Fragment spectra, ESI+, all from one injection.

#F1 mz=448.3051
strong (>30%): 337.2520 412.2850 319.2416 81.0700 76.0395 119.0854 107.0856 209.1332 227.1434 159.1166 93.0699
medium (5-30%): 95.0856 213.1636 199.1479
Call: The ion is C26H42NO5+. Likely class: Steroids and steroid derivatives. Estimated probability 1.00. Eluted at 4.5 min.
Peak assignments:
76.0395 = C2H6NO2+
81.0700 = C6H9+
93.0699 = C7H9+
95.0856 = C7H11+
107.0856 = C8H11+
119.0854 = C9H11+
159.1166 = C12H15+
199.1479 = C15H19+
209.1332 = C16H17+
213.1636 = C16H21+
227.1434 = C16H19O+
319.2416 = C24H31+
337.2520 = C24H33O+
412.2850 = C26H38NO3+

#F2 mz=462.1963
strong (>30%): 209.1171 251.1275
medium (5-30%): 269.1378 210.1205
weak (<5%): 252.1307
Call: Likely formula C20H28O11 ([M+NH4]+, ion C20H32NO11+). Estimated probability 0.99. Eluted at 4.5 min.
Peak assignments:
209.1171 = C12H17O3+
251.1275 = C14H19O4+
269.1378 = C14H21O5+

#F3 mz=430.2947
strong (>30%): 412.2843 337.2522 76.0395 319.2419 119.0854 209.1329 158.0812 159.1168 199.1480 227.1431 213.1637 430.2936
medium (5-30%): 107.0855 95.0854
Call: glycocholic acid, C26H43NO6, [M+H-2H2O]+, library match (level 2). SMILES CC(CCC(O)=NCC(=O)O)C1CCC2C3C(O)CC4CC(O)CCC4(C)C3CC(O)C12C. Compound class: Lipids and lipid-like molecules / Steroids and steroid derivatives. Eluted at 4.5 min.
Peak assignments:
76.0395 = C2H6NO2+
95.0854 = C7H11+
107.0855 = C8H11+
119.0854 = C9H11+
158.0812 = C7H12NO3+ (*C(C)CCC(O)=NCC(=O)O)
159.1168 = C12H15+
199.1480 = C15H19+
209.1329 = C16H17+
213.1637 = C16H21+
227.1431 = C16H19O+
319.2419 = C24H31+
337.2522 = C24H33O+
412.2843 = C26H38NO3+
430.2936 = C26H40NO4+ (precursor)

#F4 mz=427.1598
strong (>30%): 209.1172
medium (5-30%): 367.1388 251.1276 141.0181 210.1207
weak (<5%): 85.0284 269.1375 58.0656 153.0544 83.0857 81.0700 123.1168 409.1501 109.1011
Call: The ion is C20H27O10+. Estimated probability 0.98. Eluted at 4.5 min.
Peak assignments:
141.0181 = C6H5O4+
209.1172 = C12H17O3+
251.1276 = C14H19O4+
367.1388 = C18H23O8+

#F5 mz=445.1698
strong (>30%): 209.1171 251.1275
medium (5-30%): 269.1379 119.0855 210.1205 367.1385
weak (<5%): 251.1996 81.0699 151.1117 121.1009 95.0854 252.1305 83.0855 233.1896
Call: Likely formula C20H28O11 ([M+H]+, ion C20H29O11+). Estimated probability 0.87. Eluted at 4.5 min.
Structure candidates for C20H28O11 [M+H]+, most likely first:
CCCCCc1oc(CCC(=O)OC2OC(C(=O)O)C(O)C(O)C2O)c(C(=O)O)c1C (in silico): 11%
something else: 89%
Peak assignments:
119.0855 = C9H11+
209.1171 = C12H17O3+
251.1275 = C14H19O4+
269.1379 = C14H21O5+
367.1385 = C18H23O8+

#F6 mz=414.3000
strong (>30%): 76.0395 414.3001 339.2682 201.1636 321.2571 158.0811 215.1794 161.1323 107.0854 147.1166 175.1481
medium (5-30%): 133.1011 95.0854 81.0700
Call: The ion is C26H40NO3+. Likely class: Steroids and steroid derivatives. Possibly formed in the source. Estimated probability 1.00. Eluted at 4.5 min.
Peak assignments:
76.0395 = C2H6NO2+
81.0700 = C6H9+
95.0854 = C7H11+
107.0854 = C8H11+
133.1011 = C10H13+
147.1166 = C11H15+
158.0811 = C7H12NO3+
161.1323 = C12H17+
175.1481 = C13H19+
201.1636 = C15H21+
215.1794 = C16H23+
321.2571 = C24H33+
339.2682 = C24H35O+
414.3001 = C26H40NO3+ (precursor)

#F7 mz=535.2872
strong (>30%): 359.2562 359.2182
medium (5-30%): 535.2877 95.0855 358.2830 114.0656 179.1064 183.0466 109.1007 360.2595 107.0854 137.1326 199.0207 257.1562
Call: Likely formula C27H44O9 ([M+Na]+, ion C27H44NaO9+). Estimated probability 0.94. Eluted at 4.5 min.
Peak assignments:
95.0855 = C7H11+
107.0854 = C8H11+
109.1007 = C8H13+
137.1326 = C10H17+
179.1064 = C11H15O2+
199.0207 = C6H8NaO6+
359.2182 = C20H32NaO4+
359.2562 = C21H36NaO3+
535.2877 = C27H44NaO9+ (precursor)

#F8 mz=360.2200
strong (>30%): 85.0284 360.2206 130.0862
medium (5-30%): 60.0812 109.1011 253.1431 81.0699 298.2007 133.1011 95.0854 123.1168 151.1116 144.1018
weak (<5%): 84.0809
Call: Best ion formula, uncertain: C18H34NO4S+. Estimated probability 0.81. Eluted at 4.5 min.
Peak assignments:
60.0812 = C3H10N+
81.0699 = C6H9+
84.0809 = C5H10N+
85.0284 = C4H5O2+
95.0854 = C7H11+
109.1011 = C8H13+
123.1168 = C9H15+
130.0862 = C6H12NO2+
133.1011 = C10H13+
144.1018 = C7H14NO2+
151.1116 = C10H15O+
253.1431 = C14H21O4+
298.2007 = C16H28NO4+
360.2206 = C18H34NO4S+ (precursor)

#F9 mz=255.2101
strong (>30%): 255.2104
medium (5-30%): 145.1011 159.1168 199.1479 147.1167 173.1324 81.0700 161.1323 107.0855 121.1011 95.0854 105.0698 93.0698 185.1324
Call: The ion is C19H27+. Estimated probability 1.00. Eluted at 4.5 min.
Peak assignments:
81.0700 = C6H9+
93.0698 = C7H9+
95.0854 = C7H11+
105.0698 = C8H9+
107.0855 = C8H11+
121.1011 = C9H13+
145.1011 = C11H13+
147.1167 = C11H15+
159.1168 = C12H15+
161.1323 = C12H17+
173.1324 = C13H17+
185.1324 = C14H17+
199.1479 = C15H19+
255.2104 = C19H27+ (precursor)

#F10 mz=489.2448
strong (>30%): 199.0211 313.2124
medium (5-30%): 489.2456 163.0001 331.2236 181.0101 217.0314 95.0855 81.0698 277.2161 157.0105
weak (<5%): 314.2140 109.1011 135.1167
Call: [M+Na]+ of C25H38O8: Androsterone glucuronide, CC12CCC3C(CCC4CC(OC5OC(C(=O)O)C(O)C(O)C5O)CCC43C)C1CCC2=O, or an isomer much like it. Likely class: Steroids and steroid derivatives. Estimated probability 0.98. Eluted at 4.5 min.
Structure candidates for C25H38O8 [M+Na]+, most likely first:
Androsterone glucuronide, CC12CCC3C(CCC4CC(OC5OC(C(=O)O)C(O)C(O)C5O)CCC43C)C1CCC2=O: 49%
5alpha-dihydrotestosterone 17-O-(beta-glucuronate), CC12CCC(=O)CC1CCC1C2CCC2(C)C(OC3OC(C(=O)O)C(O)C(O)C3O)CCC12: 5%
something else: 46%
Peak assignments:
81.0698 = C6H9+
95.0855 = C7H11+
109.1011 = C8H13+
135.1167 = C10H15+
157.0105 = C4H6NaO5+
163.0001 = C6H4NaO4+
181.0101 = C6H6NaO5+
199.0211 = C6H8NaO6+
217.0314 = C6H10NaO7+
277.2161 = C18H29O2+
313.2124 = C19H30NaO2+
331.2236 = C19H32NaO3+
489.2456 = C25H38NaO8+ (precursor)

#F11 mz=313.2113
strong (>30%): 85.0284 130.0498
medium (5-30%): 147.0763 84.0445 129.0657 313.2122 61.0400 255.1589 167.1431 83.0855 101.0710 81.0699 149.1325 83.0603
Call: The ion is C16H29N2O4+. Likely class: Carboxylic acids and derivatives. Estimated probability 1.00. Eluted at 4.6 min.
Peak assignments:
81.0699 = C6H9+
83.0603 = C4H7N2+
83.0855 = C6H11+
84.0445 = C4H6NO+
85.0284 = C4H5O2+
101.0710 = C4H9N2O+
129.0657 = C5H9N2O2+
130.0498 = C5H8NO3+
147.0763 = C5H11N2O3+
149.1325 = C11H17+
167.1431 = C11H19O+
255.1589 = C14H23O4+
313.2122 = C16H29N2O4+ (precursor)

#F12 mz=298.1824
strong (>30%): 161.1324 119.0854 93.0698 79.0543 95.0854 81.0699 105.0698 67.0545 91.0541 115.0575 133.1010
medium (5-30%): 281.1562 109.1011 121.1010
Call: Formula only (level 4): ion C16H28NO2S+; adduct uncertain. Eluted at 4.6 min.
Peak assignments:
67.0545 = C5H7+
79.0543 = C6H7+
81.0699 = C6H9+
91.0541 = C7H7+
93.0698 = C7H9+
95.0854 = C7H11+
105.0698 = C8H9+
109.1011 = C8H13+
115.0575 = C6H11S+
119.0854 = C9H11+
121.1010 = C9H13+
133.1010 = C10H13+
161.1324 = C12H17+
281.1562 = C16H25O2S+

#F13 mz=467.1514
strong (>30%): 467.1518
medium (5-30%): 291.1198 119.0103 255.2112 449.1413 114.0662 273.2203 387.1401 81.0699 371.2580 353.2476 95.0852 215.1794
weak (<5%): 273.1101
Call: The ion is C20H28NaO11+. Estimated probability 0.90. Eluted at 4.6 min.
Peak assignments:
81.0699 = C6H9+
95.0852 = C7H11+
119.0103 = C5H4NaO2+
215.1794 = C16H23+
273.1101 = C14H18NaO4+
291.1198 = C14H20NaO5+
387.1401 = C19H24NaO7+
449.1413 = C20H26NaO10+
467.1518 = C20H28NaO11+ (precursor)

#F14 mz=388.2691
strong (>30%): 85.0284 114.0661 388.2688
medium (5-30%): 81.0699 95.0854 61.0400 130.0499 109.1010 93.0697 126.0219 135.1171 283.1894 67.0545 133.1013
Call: Level 3: CAR 13:1;O2 | C20H37NO6 | [M+H]+. Eluted at 4.6 min.
Peak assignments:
67.0545 = C5H7+
81.0699 = C6H9+
85.0284 = C4H5O2+
93.0697 = C7H9+
95.0854 = C7H11+
109.1010 = C8H13+
130.0499 = C5H8NO3+
133.1013 = C10H13+
135.1171 = C10H15+
283.1894 = C16H27O4+
388.2688 = C20H38NO6+ (precursor)

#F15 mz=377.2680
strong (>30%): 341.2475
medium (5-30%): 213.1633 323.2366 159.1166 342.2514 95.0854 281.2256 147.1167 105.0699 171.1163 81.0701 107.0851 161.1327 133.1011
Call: The ion is C23H37O4+. Likely class: Steroids and steroid derivatives. Estimated probability 1.00. Eluted at 4.6 min.
Peak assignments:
81.0701 = C6H9+
95.0854 = C7H11+
105.0699 = C8H9+
107.0851 = C8H11+
133.1011 = C10H13+
147.1167 = C11H15+
159.1166 = C12H15+
161.1327 = C12H17+
171.1163 = C13H15+
213.1633 = C16H21+
281.2256 = C21H29+
323.2366 = C23H31O+
341.2475 = C23H33O2+

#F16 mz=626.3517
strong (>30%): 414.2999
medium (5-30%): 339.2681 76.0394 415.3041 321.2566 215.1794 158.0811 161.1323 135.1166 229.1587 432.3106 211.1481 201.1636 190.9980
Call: Likely formula C32H51NO11 ([M+H]+, ion C32H52NO11+). Likely class: Steroids and steroid derivatives. Estimated probability 0.97. Eluted at 4.6 min.
Structure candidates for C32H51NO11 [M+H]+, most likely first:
Glycochenodeoxycholic acid 3-glucuronide, CC(CCC(=O)NCC(=O)O)C1CCC2C3C(O)CC4CC(OC5OC(C(=O)O)C(O)C(O)C5O)CCC4(C)C3CCC12C: 17%
CC(CCC(=O)NCC(=O)O)C1CCC2C3CCC4CC(OC5OC(C(=O)O)C(O)C(O)C5O)CCC4(C)C3CC(O)C12C (in silico): 12%
something else: 71%
Peak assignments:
76.0394 = C2H6NO2+
135.1166 = C10H15+
158.0811 = C7H12NO3+
161.1323 = C12H17+
201.1636 = C15H21+
211.1481 = C16H19+
215.1794 = C16H23+
229.1587 = C16H21O+
321.2566 = C24H33+
339.2681 = C24H35O+
414.2999 = C26H40NO3+
432.3106 = C26H42NO4+

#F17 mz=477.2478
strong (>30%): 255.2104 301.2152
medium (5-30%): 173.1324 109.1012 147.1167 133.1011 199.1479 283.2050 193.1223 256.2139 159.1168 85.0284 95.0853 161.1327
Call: The ion is C26H37O8+. Estimated probability 0.96. Eluted at 4.6 min.
Peak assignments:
85.0284 = C4H5O2+
95.0853 = C7H11+
109.1012 = C8H13+
133.1011 = C10H13+
147.1167 = C11H15+
159.1168 = C12H15+
161.1327 = C12H17+
173.1324 = C13H17+
193.1223 = C12H17O2+
199.1479 = C15H19+
255.2104 = C19H27+
283.2050 = C20H27O+
301.2152 = C20H29O2+

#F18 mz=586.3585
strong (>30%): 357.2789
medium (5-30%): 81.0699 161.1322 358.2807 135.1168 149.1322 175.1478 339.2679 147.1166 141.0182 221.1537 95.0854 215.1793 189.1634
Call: Likely formula C30H48O10 ([M+NH4]+, ion C30H52NO10+). Likely class: Steroids and steroid derivatives. Estimated probability 0.98. Eluted at 4.6 min.
Structure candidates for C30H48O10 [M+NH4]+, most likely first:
CC(CCC(=O)O)C1CCC2C3C(O)CC4CC(OC5OC(C(=O)O)C(O)C(O)C5O)CCC4(C)C3CCC12C: 14%
chenodeoxycholoyl-24-O-(beta-glucuronate), CC(CCC(=O)OC1OC(C(=O)O)C(O)C(O)C1O)C1CCC2C3C(O)CC4CC(O)CCC4(C)C3CCC12C: 11%
hyodeoxycholate 6-O-(beta-glucuronate), CC(CCC(=O)O)C1CCC2C3CC(OC4OC(C(=O)O)C(O)C(O)C4O)C4CC(O)CCC4(C)C3CCC12C: 6%
deoxycholic acid 3-glucuronide, CC(CCC(=O)O)C1CCC2C3CCC4CC(OC5OC(C(=O)O)C(O)C(O)C5O)CCC4(C)C3CC(O)C12C: 5%
something else: 64%
Peak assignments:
81.0699 = C6H9+
95.0854 = C7H11+
135.1168 = C10H15+
141.0182 = C6H5O4+
147.1166 = C11H15+
149.1322 = C11H17+
161.1322 = C12H17+
175.1478 = C13H19+
189.1634 = C14H21+
215.1793 = C16H23+
221.1537 = C14H21O2+
357.2789 = C24H37O2+

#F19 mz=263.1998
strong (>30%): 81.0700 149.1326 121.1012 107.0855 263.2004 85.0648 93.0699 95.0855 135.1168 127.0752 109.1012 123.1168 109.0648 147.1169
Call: The ion is C17H27O2+. Estimated probability 1.00. Eluted at 4.6 min.
Peak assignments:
81.0700 = C6H9+
85.0648 = C5H9O+
93.0699 = C7H9+
95.0855 = C7H11+
107.0855 = C8H11+
109.0648 = C7H9O+
109.1012 = C8H13+
121.1012 = C9H13+
123.1168 = C9H15+
127.0752 = C7H11O2+
135.1168 = C10H15+
147.1169 = C11H15+
149.1326 = C11H17+
263.2004 = C17H27O2+ (precursor)

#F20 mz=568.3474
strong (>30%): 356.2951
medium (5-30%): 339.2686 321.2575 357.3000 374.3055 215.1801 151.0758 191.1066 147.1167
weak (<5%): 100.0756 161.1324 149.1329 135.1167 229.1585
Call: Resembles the [M+H]+ spectrum of a known compound (CC(CCC(=O)O)C1CCC2C3CCC4CC(OC5OC(C(=O)O)C(O)C(O)C5O)CCC4(C)C3CC(O)C12C, m/z 569.3320); the precursor differs by +HN -O. Likely C30H49NO9, observed as [M+H]+. The formula is firmer than the structure. Eluted at 4.6 min.
Peak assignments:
135.1167 = C10H15+
147.1167 = C11H15+
149.1329 = C11H17+
161.1324 = C12H17+
215.1801 = C16H23+
229.1585 = C16H21O+
339.2686 = C24H35O+
356.2951 = C24H38NO+

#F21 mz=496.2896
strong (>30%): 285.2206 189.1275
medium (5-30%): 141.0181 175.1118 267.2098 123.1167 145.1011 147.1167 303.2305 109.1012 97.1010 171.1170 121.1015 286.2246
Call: Likely formula C26H38O8 ([M+NH4]+, ion C26H42NO8+). Estimated probability 0.96. Eluted at 4.6 min.
Peak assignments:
97.1010 = C7H13+
109.1012 = C8H13+
121.1015 = C9H13+
123.1167 = C9H15+
141.0181 = C6H5O4+
145.1011 = C11H13+
147.1167 = C11H15+
171.1170 = C13H15+
175.1118 = C12H15O+
189.1275 = C13H17O+
267.2098 = C20H27+
285.2206 = C20H29O+
303.2305 = C20H31O2+

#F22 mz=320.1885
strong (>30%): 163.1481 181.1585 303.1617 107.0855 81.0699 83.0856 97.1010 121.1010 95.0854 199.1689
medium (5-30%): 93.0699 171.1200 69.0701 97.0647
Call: The ion is C15H30NO4S+. Likely class: Carboxylic acids and derivatives. Estimated probability 1.00. Eluted at 4.6 min.
Peak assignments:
69.0701 = C5H9+
81.0699 = C6H9+
83.0856 = C6H11+
93.0699 = C7H9+
95.0854 = C7H11+
97.0647 = C6H9O+
97.1010 = C7H13+
107.0855 = C8H11+
121.1010 = C9H13+
163.1481 = C12H19+
171.1200 = C10H19S+
181.1585 = C12H21O+
199.1689 = C12H23O2+
303.1617 = C15H27O4S+

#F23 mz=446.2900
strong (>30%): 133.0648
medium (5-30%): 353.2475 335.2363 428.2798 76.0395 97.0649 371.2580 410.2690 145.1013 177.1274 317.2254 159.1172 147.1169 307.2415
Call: The ion is C26H40NO5+. Likely class: Steroids and steroid derivatives. Estimated probability 1.00. Eluted at 4.7 min.
Peak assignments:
76.0395 = C2H6NO2+
97.0649 = C6H9O+
133.0648 = C9H9O+
145.1013 = C11H13+
147.1169 = C11H15+
159.1172 = C12H15+
177.1274 = C12H17O+
307.2415 = C23H31+
317.2254 = C24H29+
335.2363 = C24H31O+
353.2475 = C24H33O2+
371.2580 = C24H35O3+
410.2690 = C26H36NO3+
428.2798 = C26H38NO4+

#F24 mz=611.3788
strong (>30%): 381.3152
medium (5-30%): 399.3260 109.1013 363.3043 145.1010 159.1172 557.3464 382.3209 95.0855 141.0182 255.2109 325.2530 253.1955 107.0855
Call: The ion is C33H55O10+. Likely class: Steroids and steroid derivatives. Estimated probability 0.93. Eluted at 4.7 min.
Peak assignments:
95.0855 = C7H11+
107.0855 = C8H11+
109.1013 = C8H13+
141.0182 = C6H5O4+
145.1010 = C11H13+
159.1172 = C12H15+
253.1955 = C19H25+
255.2109 = C19H27+
325.2530 = C23H33O+
381.3152 = C27H41O+
399.3260 = C27H43O2+
557.3464 = C33H49O7+

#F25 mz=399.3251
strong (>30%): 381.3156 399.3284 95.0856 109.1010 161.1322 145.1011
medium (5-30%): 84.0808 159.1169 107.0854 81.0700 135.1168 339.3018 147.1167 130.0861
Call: Precursor ion composition C27H43O2+; no structure assigned. May be an in-source fragment of F24. Eluted at 4.7 min.
Peak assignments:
81.0700 = C6H9+
95.0856 = C7H11+
107.0854 = C8H11+
109.1010 = C8H13+
135.1168 = C10H15+
145.1011 = C11H13+
147.1167 = C11H15+
159.1169 = C12H15+
161.1322 = C12H17+
381.3156 = C27H41O+
399.3284 = C27H43O2+ (precursor)

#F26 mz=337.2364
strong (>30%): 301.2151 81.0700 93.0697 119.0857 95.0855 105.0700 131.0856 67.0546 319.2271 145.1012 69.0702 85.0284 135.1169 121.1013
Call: The ion is C20H33O4+. Estimated probability 1.00. Eluted at 4.7 min.
Peak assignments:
67.0546 = C5H7+
69.0702 = C5H9+
81.0700 = C6H9+
85.0284 = C4H5O2+
93.0697 = C7H9+
95.0855 = C7H11+
105.0700 = C8H9+
119.0857 = C9H11+
121.1013 = C9H13+
131.0856 = C10H11+
135.1169 = C10H15+
145.1012 = C11H13+
301.2151 = C20H29O2+
319.2271 = C20H31O3+

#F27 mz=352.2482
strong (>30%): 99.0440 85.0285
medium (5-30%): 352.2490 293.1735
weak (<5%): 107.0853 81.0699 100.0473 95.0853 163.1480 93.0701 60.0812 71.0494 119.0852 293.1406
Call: The ion is C20H34NO4+. Likely class: Fatty Acyls. Estimated probability 1.00. Eluted at 4.7 min.
Peak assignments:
85.0285 = C4H5O2+
99.0440 = C5H7O2+
107.0853 = C8H11+
293.1735 = C17H25O4+
352.2490 = C20H34NO4+ (precursor)

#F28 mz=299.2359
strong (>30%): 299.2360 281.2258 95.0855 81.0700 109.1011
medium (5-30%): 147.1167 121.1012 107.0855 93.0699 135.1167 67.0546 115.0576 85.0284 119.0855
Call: The ion is C21H31O+. Likely class: Steroids and steroid derivatives. Estimated probability 1.00. Eluted at 4.7 min.
Peak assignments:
67.0546 = C5H7+
81.0700 = C6H9+
93.0699 = C7H9+
95.0855 = C7H11+
107.0855 = C8H11+
109.1011 = C8H13+
119.0855 = C9H11+
121.1012 = C9H13+
135.1167 = C10H15+
147.1167 = C11H15+
281.2258 = C21H29+
299.2360 = C21H31O+ (precursor)

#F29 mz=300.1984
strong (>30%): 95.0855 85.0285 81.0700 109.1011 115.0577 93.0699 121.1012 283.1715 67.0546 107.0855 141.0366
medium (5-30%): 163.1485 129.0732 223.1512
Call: Best ion formula, uncertain: C16H30NO2S+. Estimated probability 0.81. Eluted at 4.7 min.
Peak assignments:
67.0546 = C5H7+
81.0700 = C6H9+
85.0285 = C4H5O2+
93.0699 = C7H9+
95.0855 = C7H11+
107.0855 = C8H11+
109.1011 = C8H13+
115.0577 = C6H11S+
121.1012 = C9H13+
129.0732 = C7H13S+
141.0366 = C7H9OS+
163.1485 = C12H19+
223.1512 = C14H23S+
283.1715 = C16H27O2S+

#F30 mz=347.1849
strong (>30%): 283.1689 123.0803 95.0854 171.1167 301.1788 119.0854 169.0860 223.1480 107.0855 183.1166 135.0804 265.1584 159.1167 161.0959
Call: The ion is C20H27O5+. Estimated probability 1.00. Eluted at 4.7 min.
Peak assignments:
95.0854 = C7H11+
107.0855 = C8H11+
119.0854 = C9H11+
123.0803 = C8H11O+
135.0804 = C9H11O+
159.1167 = C12H15+
161.0959 = C11H13O+
169.0860 = C9H13O3+
171.1167 = C13H15+
183.1166 = C14H15+
223.1480 = C17H19+
265.1584 = C19H21O+
283.1689 = C19H23O2+
301.1788 = C19H25O3+

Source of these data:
Organism: Homo sapiens
Mass spectrometer: Q Exactive
Sample: clinical group: no diabetes, overweight; material: urine; method: C18 RP-UHPLC, positive mode, Q Exactive
Data set: IIN - Seed Urine Data
Tags: Urine, Diabetes, Human
